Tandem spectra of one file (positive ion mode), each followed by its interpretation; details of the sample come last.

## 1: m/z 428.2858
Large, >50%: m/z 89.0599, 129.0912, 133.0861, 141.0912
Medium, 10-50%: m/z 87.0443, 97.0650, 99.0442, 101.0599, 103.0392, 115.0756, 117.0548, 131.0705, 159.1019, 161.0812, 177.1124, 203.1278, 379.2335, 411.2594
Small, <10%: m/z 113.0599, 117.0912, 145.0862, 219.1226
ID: C19H42NO9+; most likely C19H38O9 as [M+NH4]+. No structure assigned. Elutes at 365 s.

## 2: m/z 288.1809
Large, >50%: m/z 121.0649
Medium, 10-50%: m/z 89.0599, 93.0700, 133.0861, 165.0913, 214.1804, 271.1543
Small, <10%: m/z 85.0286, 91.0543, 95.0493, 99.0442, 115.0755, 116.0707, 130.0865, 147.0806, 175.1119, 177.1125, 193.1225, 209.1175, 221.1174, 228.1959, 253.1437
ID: Ion formula C14H26NO5+; adduct and structure open. Class: Phenol ethers. Elutes at 370 s.

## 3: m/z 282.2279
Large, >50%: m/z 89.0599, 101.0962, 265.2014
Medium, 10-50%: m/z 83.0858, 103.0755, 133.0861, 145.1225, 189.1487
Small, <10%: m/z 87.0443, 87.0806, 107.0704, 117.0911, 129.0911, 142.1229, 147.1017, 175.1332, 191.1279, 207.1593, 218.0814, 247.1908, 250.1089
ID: C13H32NO5+; most likely C13H28O5 as [M+NH4]+. No structure assigned. Class: Organooxygen compounds. Elutes at 375 s.
Candidates for C13H28O5 [M+NH4]+, with the chance of each: 1-[2-[2-(2-butoxyethoxy)ethoxy]ethoxy]propan-2-ol, CCCCOCCOCCOCCOCC(C)O (18%); 3-[2-[2-(2-butoxyethoxy)ethoxy]ethoxy]propan-1-ol, CCCCOCCOCCOCCOCCCO (in silico) (5%); something else (77%)

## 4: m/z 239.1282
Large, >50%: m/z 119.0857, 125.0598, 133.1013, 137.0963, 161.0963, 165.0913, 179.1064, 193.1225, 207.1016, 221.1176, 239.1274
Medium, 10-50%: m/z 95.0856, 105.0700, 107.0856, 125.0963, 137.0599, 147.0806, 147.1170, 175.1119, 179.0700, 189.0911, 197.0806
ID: C13H19O4+; most likely C13H18O4 as [M+H]+. No structure assigned. Elutes at 368 s.

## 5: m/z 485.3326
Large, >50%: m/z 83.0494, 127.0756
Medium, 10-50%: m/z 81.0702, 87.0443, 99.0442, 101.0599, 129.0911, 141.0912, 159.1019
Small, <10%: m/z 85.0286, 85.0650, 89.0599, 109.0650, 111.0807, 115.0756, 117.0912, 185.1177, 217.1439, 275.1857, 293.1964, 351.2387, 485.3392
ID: C23H49O10+; most likely C23H48O10 as [M+H]+. No structure assigned. Class: Organooxygen compounds. Elutes at 368 s.

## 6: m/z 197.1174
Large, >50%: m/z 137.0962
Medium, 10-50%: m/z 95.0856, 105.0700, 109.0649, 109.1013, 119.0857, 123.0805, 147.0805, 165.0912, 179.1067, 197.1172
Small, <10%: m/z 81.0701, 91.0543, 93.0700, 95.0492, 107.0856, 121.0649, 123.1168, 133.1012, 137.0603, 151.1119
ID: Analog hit: Methyl jasmonate | CCC=CCC1C(=O)CCC1CC(=O)OC | [M+H]+ | delta -28.0313 | -C2H4. Formula C11H16O3, [M+H]+. The link is tentative. Elutes at 366 s.

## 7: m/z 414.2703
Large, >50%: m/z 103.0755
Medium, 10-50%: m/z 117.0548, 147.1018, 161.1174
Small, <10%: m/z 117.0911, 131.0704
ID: C18H40NO9+; most likely C18H36O9 as [M+NH4]+. No structure assigned. Elutes at 366 s.
Candidates for C18H36O9 [M+NH4]+, with the chance of each: CCOC(=O)CCOCCOCCOCCOCCOCCOCCOC (18%); COCCOCCOCCOCCOCCOCCOCCOCCC=O (5%); COCCOCCOCCOCCOCCOCCOCCOCC1CO1 (4%); something else (73%)

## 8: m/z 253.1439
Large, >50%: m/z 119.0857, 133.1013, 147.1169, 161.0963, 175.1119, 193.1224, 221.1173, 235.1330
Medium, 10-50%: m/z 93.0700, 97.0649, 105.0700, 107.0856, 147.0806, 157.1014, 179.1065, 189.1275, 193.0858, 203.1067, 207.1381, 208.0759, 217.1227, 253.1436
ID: C14H21O4+; most likely C14H20O4 as [M+H]+. No structure assigned. Elutes at 369 s.

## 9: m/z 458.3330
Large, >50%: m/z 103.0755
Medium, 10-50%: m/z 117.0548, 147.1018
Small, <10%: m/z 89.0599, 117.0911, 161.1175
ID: C21H48NO9+; most likely C21H44O9 as [M+NH4]+. No structure assigned. Class: Organooxygen compounds. Elutes at 371 s.

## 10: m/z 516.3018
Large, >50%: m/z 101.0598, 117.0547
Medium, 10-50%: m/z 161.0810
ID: C22H46NO12+; most likely C22H42O12 as [M+NH4]+. No structure assigned. Class: Carboxylic acids and derivatives. Elutes at 372 s.
Candidates for C22H42O12 [M+NH4]+, with the chance of each: CCOC(=O)CCOCCOCCOCCOCCOCCOCCOCCOCC(=O)OC (6%); COC(=O)COCCOCCOCCOCCOCCOCCOCCOCCOCC(C)=O (in silico) (5%); COC(=O)CCCOCCOCCOCCOCCOCCOCCOCCOCC(=O)OC (in silico) (3%); something else (86%)

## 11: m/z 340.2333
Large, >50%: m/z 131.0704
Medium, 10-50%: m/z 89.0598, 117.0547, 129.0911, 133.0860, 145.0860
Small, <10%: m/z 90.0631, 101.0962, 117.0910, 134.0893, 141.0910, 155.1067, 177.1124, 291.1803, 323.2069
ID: C15H34NO7+; most likely C15H30O7 as [M+NH4]+. No structure assigned. Elutes at 363 s.

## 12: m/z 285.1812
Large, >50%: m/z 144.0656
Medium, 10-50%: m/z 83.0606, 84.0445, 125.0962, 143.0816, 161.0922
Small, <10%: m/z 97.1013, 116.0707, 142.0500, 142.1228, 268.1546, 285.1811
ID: C14H25N2O4+; most likely C14H24N2O4 as [M+H]+. No structure assigned. Class: Carboxylic acids and derivatives. Elutes at 365 s.
Candidates, with the chance of each: CCCCCC=CC(=O)NC(CCC(N)=O)C(=O)OC as [M+H]+ (in silico) (15%); CCCCCC(O)CC(=O)NC(CCC(N)=O)C(=O)OC as [M+H-H2O]+ (in silico) (5%); something else (80%)

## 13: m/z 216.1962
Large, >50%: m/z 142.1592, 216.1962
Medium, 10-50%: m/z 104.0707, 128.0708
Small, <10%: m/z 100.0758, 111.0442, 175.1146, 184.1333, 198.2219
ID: C12H26NO2+; most likely C12H25NO2 as [M+H]+. No structure assigned. Class: Carboxylic acids and derivatives. Elutes at 363 s.

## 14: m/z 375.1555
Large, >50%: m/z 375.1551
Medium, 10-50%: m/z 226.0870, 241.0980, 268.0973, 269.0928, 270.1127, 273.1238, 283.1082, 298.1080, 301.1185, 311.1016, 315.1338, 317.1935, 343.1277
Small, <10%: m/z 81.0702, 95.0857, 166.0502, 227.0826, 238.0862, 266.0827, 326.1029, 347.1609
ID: C19H23N2O6+; most likely C19H22N2O6 as [M+H]+. No structure assigned. Elutes at 375 s.

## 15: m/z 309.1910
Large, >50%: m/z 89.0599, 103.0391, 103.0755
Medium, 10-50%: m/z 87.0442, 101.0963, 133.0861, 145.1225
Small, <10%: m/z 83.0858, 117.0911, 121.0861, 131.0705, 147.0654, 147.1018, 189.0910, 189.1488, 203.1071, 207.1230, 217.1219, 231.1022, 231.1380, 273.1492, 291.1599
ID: C14H29O7+; most likely C14H28O7 as [M+H]+. No structure assigned. Elutes at 363 s.

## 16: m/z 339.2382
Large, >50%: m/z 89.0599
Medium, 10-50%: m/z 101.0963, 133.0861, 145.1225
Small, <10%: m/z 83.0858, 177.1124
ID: Ion formula C16H35O7+; adduct and structure open. Class: Organooxygen compounds. Elutes at 364 s.

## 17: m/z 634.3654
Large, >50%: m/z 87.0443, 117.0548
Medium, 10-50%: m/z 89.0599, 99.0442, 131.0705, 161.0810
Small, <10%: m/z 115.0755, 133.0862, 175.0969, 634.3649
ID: C27H56NO15+; most likely C27H52O15 as [M+NH4]+. No structure assigned. Class: Carboxylic acids and derivatives. Elutes at 370 s.
Candidates for C27H52O15 [M+NH4]+, with the chance of each: COC(=O)CCOCCOCCOCCOCCOCCOCCOCCOCCOCCOCCOCCC(=O)O (23%); COC(=O)CCOCCOCCOCCOCCOCCOCCOCCOCCOCCOCCOCC(=O)OC (20%); CC(=O)OCCOCCOCCOCCOCCOCCOCCOCCOCCOCCOCCOCCC(=O)O (6%); something else (51%)

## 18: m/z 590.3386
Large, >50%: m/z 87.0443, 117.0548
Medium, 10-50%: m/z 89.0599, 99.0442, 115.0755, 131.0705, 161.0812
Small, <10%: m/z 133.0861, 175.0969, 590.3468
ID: C25H52NO14+; most likely C25H48O14 as [M+NH4]+. No structure assigned. Class: Carboxylic acids and derivatives. Elutes at 363 s.
Candidates for C25H48O14 [M+NH4]+, with the chance of each: COC(=O)CCOCCOCCOCCOCCOCCOCCOCCOCCOCCOCCC(=O)O (26%); CC(=O)OCCOCCOCCOCCOCCOCCOCCOCCOCCOCCOCCC(=O)O (5%); COC(=O)CCOCCOCCOCCOCCOCCOCCOCCOCCOCCOCC(=O)OC (3%); something else (66%)

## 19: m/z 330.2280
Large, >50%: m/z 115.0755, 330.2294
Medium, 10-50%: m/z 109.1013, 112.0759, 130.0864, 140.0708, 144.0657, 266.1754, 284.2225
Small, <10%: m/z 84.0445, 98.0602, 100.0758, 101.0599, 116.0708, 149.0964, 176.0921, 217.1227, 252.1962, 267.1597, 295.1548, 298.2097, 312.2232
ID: Ion formula C17H32NO5+; adduct and structure open. Elutes at 367 s.

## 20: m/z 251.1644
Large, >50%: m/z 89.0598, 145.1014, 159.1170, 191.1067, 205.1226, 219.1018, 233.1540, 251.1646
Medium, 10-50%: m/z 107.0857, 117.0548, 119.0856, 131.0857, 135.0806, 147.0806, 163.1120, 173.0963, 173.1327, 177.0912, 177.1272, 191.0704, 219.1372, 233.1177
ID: Ion formula C15H23O3+; adduct and structure open. Elutes at 371 s.

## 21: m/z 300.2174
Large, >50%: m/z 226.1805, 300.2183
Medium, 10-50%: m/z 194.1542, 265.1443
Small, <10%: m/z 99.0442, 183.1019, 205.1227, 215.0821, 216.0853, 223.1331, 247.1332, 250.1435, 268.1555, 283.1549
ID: C16H30NO4+; most likely C16H29NO4 as [M+H]+. No structure assigned. Elutes at 361 s.

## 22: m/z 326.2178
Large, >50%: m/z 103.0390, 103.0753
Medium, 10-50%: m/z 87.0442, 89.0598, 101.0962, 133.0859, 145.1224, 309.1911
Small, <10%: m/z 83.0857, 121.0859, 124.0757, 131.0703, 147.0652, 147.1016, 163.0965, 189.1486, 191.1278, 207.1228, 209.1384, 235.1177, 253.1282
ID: C14H32NO7+; most likely C14H28O7 as [M+NH4]+. No structure assigned. Elutes at 362 s.
Candidates for C14H28O7 [M+NH4]+, with the chance of each: 2-[2-[2-[2-(2-butoxyethoxy)ethoxy]ethoxy]ethoxy]acetic acid, CCCCOCCOCCOCCOCCOCC(=O)O (46%); something else (54%)

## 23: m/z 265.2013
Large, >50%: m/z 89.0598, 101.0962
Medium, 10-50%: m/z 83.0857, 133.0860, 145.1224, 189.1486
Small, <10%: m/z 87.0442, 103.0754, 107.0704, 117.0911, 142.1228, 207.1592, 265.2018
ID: Level 3: related to the [M+H]+ ion of Tetraethyleneglycol monobutyl ether, CCCCOCCOCCOCCOCCO, with +CH2 (+14.0157 Da). Ion C13H29O5+, neutral C13H28O5. Treat the relationship as a lead only. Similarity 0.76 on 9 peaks. Elutes at 373 s.

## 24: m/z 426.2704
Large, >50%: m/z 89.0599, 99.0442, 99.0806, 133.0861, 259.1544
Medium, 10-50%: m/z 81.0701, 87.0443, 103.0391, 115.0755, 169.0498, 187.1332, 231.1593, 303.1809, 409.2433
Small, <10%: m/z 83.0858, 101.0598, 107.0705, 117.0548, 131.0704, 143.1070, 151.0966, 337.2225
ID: C19H40NO9+; most likely C19H36O9 as [M+NH4]+. No structure assigned. Elutes at 369 s.

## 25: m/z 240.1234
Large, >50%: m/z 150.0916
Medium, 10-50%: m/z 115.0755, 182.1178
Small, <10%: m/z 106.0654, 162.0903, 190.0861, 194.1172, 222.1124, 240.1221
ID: C12H18NO4+; most likely C12H17NO4 as [M+H]+. No structure assigned. Elutes at 375 s.

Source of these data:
Source given for the study: environmental samples
MS platform: Q Exactive
Study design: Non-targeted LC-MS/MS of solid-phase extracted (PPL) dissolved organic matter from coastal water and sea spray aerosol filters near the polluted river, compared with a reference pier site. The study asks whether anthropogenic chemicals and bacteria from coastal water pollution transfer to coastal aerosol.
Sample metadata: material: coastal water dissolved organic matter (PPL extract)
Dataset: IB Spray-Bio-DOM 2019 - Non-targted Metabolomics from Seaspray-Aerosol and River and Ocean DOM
